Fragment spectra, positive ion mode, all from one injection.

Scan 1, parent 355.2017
s > 50 %: 337.1907 [C21H25N2O2+ loss of H2O] / 355.2013 [precursor]. m 10–50 %: 122.0963 [C8H12N+] / 170.0964 [C12H12N+ loss of C9H15NO3] / 230.1175 [C14H16NO2+ loss of C7H11NO]. w ≤ 10 %: 108.0811 / 134.0960 / 139.0757 / 144.0807 / 158.0961 [C11H12N+ loss of C10H15NO3] / 184.1112 / 202.0865 / 236.1068 / 277.1685 [C19H21N2+ loss of C2H6O3] / 278.1780.
The ion is C21H27N2O3+. Estimated probability 1.00. Retention 120 s.

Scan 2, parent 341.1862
s > 50 %: 341.1856 [precursor]. m 10–50 %: 265.1332 [C17H17N2O+ loss of C3H8O2] / 297.1594 [C18H21N2O2+ loss of C2H4O]. w ≤ 10 %: 51.9520 / 63.0632 / 77.9656 / 158.0962 [C11H12N+ loss of C9H13NO3] / 174.1359 / 181.8047 / 188.0703 [C11H10NO2+ loss of C9H15NO] / 220.1116 [C16H14N+ loss of C4H11NO3] / 222.0911 [C15H12NO+ loss of C5H13NO2] / 249.1405 / 252.1402 / 280.1338 [C18H18NO2+ loss of C2H7NO] / 336.1438.
The ion is C20H25N2O3+. Estimated probability 0.98. Retention 121 s.

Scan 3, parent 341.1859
s > 50 %: 341.1853 [precursor]. m 10–50 %: 222.0914 [C15H12NO+ loss of C5H13NO2] / 265.1329 [C17H17N2O+ loss of C3H8O2] / 323.1745 [C20H23N2O2+ loss of H2O]. w ≤ 10 %: 80.0305 / 89.1034 / 139.0754 [C8H11O2+] / 144.0809 [C10H10N+ loss of C10H15NO3] / 220.1119 [C16H14N+ loss of C4H11NO3] / 246.1263 [C18H16N+ loss of C2H9NO3] / 254.1175 [C16H16NO2+ loss of C4H9NO] / 278.1698 / 280.1299 / 291.1462 / 297.1600 [C18H21N2O2+ loss of C2H4O].
C20H25N2O3+; most likely C20H24N2O3 as [M+H]+. No structure assigned. Estimated probability 0.97. Retention 123 s.
Candidates for C20H24N2O3 [M+H]+, with the chance of each: COC(=O)C1C2=Nc3ccccc3C23CCN2CCC1C(C(C)O)C23 (in silico), p=16% | COC(=O)C1C2CC3C4=Nc5ccccc5C41CCN3CC2C(C)O (in silico), p=4% | CC(O)C12CN(C)C3C4COC(CC41)C1(C(O)=Nc4ccccc41)C32, p=3% | none of these, p=77%

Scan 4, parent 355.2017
s > 50 %: 355.2013 [precursor]. m 10–50 %: 122.0962 [C8H12N+] / 158.0963 [C11H12N+ loss of C10H15NO3] / 337.1908 [C21H25N2O2+ loss of H2O]. w ≤ 10 %: 79.0546 [C6H7+] / 123.0437 [C7H7O2+] / 139.0748 [C8H11O2+] / 144.0806 [C10H10N+] / 170.0962 [C12H12N+ loss of C9H15NO3] / 182.0955 [C13H12N+ loss of C8H15NO3] / 184.1112 [C13H14N+ loss of C8H13NO3] / 198.0909 [C13H12NO+ loss of C8H15NO2] / 199.1229 [C13H15N2+ loss of C8H12O3] / 202.0864 [C12H12NO2+ loss of C9H15NO] / 230.1176 [C14H16NO2+ loss of C7H11NO] / 277.1696 [C19H21N2+ loss of C2H6O3] / 294.1476 [C19H20NO2+ loss of C2H7NO] / 323.1750 [C20H23N2O2+ loss of CH4O].
The ion is C21H27N2O3+. Estimated probability 1.00. Retention 125 s.

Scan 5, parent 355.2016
s > 50 %: 355.2015 [precursor]. m 10–50 %: 122.0964 [C8H12N+] / 158.0965 [C11H12N+ loss of C10H15NO3] / 337.1908 [C21H25N2O2+ loss of H2O]. w ≤ 10 %: 67.0547 / 79.0545 [C6H7+] / 123.0442 [C7H7O2+] / 139.0755 [C8H11O2+] / 170.0962 [C12H12N+ loss of C9H15NO3] / 195.1048 / 196.1129 / 198.1148 / 202.0858 [C12H12NO2+ loss of C9H15NO] / 230.1173 [C14H16NO2+ loss of C7H11NO] / 266.1531 / 277.1694 [C19H21N2+ loss of C2H6O3] / 294.1491 [C19H20NO2+ loss of C2H7NO] / 323.1749 [C20H23N2O2+ loss of CH4O].
The ion is C21H27N2O3+. Estimated probability 1.00. Retention 128 s.

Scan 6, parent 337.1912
s > 50 %: 337.1907 [precursor]. m 10–50 %: 122.0963 [C8H12N+] / 170.0964 [C12H12N+ loss of C9H13NO2] / 230.1175 [C14H16NO2+ loss of C7H9N]. w ≤ 10 %: 76.9141 / 92.0045 / 108.0803 [C7H10N+] / 134.0964 [C9H12N+] / 158.0962 [C11H12N+ loss of C10H13NO2] / 222.0043 / 278.1771.
Tentative composition C21H25N2O2+. Estimated probability 0.51. Retention 130 s.

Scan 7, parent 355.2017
s > 50 %: 355.2014 [precursor]. m 10–50 %: 158.0963 [C11H12N+ loss of C10H15NO3] / 337.1909 [C21H25N2O2+ loss of H2O]. w ≤ 10 %: 79.0548 [C6H7+] / 120.0806 [C8H10N+] / 122.0962 [C8H12N+] / 123.0440 [C7H7O2+] / 170.0961 [C12H12N+ loss of C9H15NO3] / 202.0858 [C12H12NO2+ loss of C9H15NO] / 216.1031 [C13H14NO2+ loss of C8H13NO] / 230.1173 [C14H16NO2+ loss of C7H11NO] / 234.1275 [C17H16N+ loss of C4H11NO3] / 236.1071 [C16H14NO+ loss of C5H13NO2] / 262.1223 [C18H16NO+ loss of C3H11NO2] / 277.1698 [C19H21N2+ loss of C2H6O3] / 279.1505 [C18H19N2O+ loss of C3H8O2] / 294.1497 [C19H20NO2+ loss of C2H7NO] / 305.1637 [C20H21N2O+ loss of CH6O2].
The ion is C21H27N2O3+. Estimated probability 1.00. Retention 130 s.

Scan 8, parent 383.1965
s > 50 %: 383.1965 [precursor]. m 10–50 %: 168.1021 [C9H14NO2+] / 216.1017 [C13H14NO2+ loss of C9H13NO2] / 228.1019 [C14H14NO2+ loss of C8H13NO2] / 251.1539 [C17H19N2+ loss of C5H8O4]. w ≤ 10 %: 92.0158 / 125.0591 [C7H9O2+] / 158.0964 [C11H12N+] / 182.1179 [C10H16NO2+] / 319.2112.
C22H27N2O4+; most likely C22H26N2O4 as [M+H]+. No structure assigned. Estimated probability 0.92. Retention 131 s.

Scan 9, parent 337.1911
s > 50 %: 337.1911 [precursor]. m 10–50 %: 122.0962 [C8H12N+] / 158.0966 [C11H12N+ loss of C10H13NO2] / 170.0955 [C12H12N+ loss of C9H13NO2] / 230.1177 [C14H16NO2+ loss of C7H9N]. w ≤ 10 %: 50.0340 / 50.9642 / 90.1208 / 156.8880.
The ion is C21H25N2O2+. Estimated probability 1.00. Retention 132 s.

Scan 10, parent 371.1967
s > 50 %: 158.0963 [C11H12N+] / 371.1961 [precursor]. m 10–50 %: 127.0388 [C6H7O3+]. w ≤ 10 %: 125.0593 / 143.0726 / 171.0650 [C8H11O4+] / 184.1118 / 232.9275 / 250.9377 / 327.1700 [C19H23N2O3+ loss of C2H4O] / 353.1861 [C21H25N2O3+ loss of H2O].
C21H27N2O4+; most likely C21H26N2O4 as [M+H]+. No structure assigned. Estimated probability 0.98. Retention 134 s.

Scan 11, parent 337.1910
s > 50 %: 337.1911 [precursor]. m 10–50 %: 122.0964 [C8H12N+] / 158.0961 [C11H12N+ loss of C10H13NO2] / 170.0962 [C12H12N+ loss of C9H13NO2] / 230.1173 [C14H16NO2+ loss of C7H9N]. w ≤ 10 %: 69.0406 / 78.8700 / 84.9759 / 92.0106 / 184.8104.
The ion is C21H25N2O2+. Estimated probability 1.00. Retention 135 s.

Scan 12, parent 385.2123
s > 50 %: 385.2123 [precursor]. m 10–50 %: 158.0965 [C11H12N+] / 367.2018 [C22H27N2O3+ loss of H2O]. w ≤ 10 %: 214.2203.
The ion is C22H29N2O4+. Estimated probability 0.97. Retention 136 s.

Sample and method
Mass spectrometer: LTQ Orbitrap
Preparation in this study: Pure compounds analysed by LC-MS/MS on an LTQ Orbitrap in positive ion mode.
This injection: method: LTQ Orbitrap, positive mode; run type: standard; material: pure plant-isolated natural compound
Study: MSMS-Chooser-[PF078-Stds-01]
